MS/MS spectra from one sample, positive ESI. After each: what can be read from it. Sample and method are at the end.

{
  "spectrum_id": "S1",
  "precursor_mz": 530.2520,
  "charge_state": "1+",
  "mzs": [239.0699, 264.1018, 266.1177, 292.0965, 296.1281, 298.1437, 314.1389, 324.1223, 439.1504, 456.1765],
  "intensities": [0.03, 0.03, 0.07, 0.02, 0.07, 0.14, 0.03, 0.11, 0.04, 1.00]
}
Not annotated. It comes off at 311 s.

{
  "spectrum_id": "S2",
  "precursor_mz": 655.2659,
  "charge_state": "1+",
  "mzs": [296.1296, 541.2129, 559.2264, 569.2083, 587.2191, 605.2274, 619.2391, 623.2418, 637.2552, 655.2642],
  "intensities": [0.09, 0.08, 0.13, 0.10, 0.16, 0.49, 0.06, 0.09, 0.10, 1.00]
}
Not annotated. It comes off at 310 s.

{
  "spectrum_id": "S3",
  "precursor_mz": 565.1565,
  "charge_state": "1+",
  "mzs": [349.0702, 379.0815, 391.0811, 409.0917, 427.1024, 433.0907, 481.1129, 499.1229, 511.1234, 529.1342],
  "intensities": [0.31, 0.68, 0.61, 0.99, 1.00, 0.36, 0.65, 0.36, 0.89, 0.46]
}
[M+H]+, C26H28O14, O=c1cc(-c2ccc(O)cc2)oc2c(C3OC(CO)C(O)C(O)C3O)c(O)c(C3OCC(O)C(O)C3O)c(O)c12, Isoschaftoside [level 2] Ambiguous: Schaftoside (O=c1cc(-c2ccc(O)cc2)oc2c(C3OCC(O)C(O)C3O)c(O)c(C3OC(CO)C(O)C(O)C3O)c(O)c12) fits too. It comes off at 312 s.
Peak formulas, by exact mass: 427.1024: C22H19O9+; 481.1129: C25H21O10+; 499.1229: C25H23O11+; 511.1234: C26H23O11+; 529.1342: C26H25O12+

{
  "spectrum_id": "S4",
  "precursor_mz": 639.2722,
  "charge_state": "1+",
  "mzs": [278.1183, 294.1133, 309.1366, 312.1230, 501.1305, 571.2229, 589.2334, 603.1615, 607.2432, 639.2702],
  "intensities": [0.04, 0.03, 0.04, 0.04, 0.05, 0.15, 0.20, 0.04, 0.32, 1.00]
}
No annotation. It comes off at 313 s.

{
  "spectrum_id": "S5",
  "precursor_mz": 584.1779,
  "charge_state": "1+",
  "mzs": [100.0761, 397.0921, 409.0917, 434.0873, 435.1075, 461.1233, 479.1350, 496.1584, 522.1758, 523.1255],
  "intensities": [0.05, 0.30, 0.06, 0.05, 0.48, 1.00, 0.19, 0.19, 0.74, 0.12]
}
No annotation. It comes off at 312 s.

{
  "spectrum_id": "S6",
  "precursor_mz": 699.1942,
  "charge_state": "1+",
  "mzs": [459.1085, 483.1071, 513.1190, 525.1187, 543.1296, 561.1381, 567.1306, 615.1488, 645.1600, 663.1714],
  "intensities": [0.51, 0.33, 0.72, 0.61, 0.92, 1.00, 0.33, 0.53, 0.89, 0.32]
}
Unassigned. It comes off at 312 s.

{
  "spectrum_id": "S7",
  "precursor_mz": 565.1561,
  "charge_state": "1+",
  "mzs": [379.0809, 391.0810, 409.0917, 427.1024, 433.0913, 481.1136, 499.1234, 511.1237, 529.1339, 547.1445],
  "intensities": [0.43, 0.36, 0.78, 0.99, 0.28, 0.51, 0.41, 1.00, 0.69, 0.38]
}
[M+H]+ of Isoschaftoside (C26H28O14); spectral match. O=c1cc(-c2ccc(O)cc2)oc2c(C3OC(CO)C(O)C(O)C3O)c(O)c(C3OCC(O)C(O)C3O)c(O)c12. It comes off at 311 s.
Peak formulas, by exact mass: 427.1024: C22H19O9+; 433.0913: C24H17O8+; 481.1136: C25H21O10+; 499.1234: C25H23O11+; 511.1237: C26H23O11+; 529.1339: C26H25O12+; 547.1445: C26H27O13+

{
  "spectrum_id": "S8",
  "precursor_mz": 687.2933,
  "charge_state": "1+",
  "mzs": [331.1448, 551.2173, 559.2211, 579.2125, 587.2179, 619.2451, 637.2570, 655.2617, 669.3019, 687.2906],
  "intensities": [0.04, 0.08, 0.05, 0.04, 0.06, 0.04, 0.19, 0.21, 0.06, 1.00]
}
No annotation. It comes off at 312 s.

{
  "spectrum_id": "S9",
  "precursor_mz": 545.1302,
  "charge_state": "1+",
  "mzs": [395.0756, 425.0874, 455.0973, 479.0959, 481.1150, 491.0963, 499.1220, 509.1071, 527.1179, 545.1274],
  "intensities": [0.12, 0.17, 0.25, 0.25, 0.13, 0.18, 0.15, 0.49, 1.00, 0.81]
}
Formula only (level 4): C26H15F3N8O3, [M+H]+. It comes off at 311 s.
Peak formulas, by exact mass: 395.0756: C20H10F3N4O2+; 425.0874: C24H10F3N5+•; 455.0973: C23H10F3N8+; 479.0959: C22H12F3N7O3+•; 481.1150: C25H12F3N8+; 491.0963: C23H12F3N7O3+•; 509.1071: C26H12F3N8O+; 527.1179: C26H14F3N8O2+; 545.1274: precursor

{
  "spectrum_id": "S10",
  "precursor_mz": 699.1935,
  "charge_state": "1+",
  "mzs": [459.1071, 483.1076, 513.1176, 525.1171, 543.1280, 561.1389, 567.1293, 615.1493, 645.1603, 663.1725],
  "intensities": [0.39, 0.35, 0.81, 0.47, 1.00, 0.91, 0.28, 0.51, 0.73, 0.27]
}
Not annotated. It comes off at 313 s.

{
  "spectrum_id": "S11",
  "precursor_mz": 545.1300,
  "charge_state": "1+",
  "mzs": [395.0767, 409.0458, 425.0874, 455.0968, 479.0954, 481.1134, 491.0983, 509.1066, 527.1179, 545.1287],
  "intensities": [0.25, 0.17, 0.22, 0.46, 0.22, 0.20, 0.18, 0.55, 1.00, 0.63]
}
Unassigned. It comes off at 310 s.

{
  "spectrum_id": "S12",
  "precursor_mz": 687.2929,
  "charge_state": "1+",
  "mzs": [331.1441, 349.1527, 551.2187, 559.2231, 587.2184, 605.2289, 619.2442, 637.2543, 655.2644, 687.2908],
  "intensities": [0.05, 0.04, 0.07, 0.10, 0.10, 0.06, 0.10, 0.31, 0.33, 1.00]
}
No confident match or formula. It comes off at 310 s.

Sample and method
Sample origin: Erythrina herbacea
Mass spectrometer: Orbitrap Fusion
This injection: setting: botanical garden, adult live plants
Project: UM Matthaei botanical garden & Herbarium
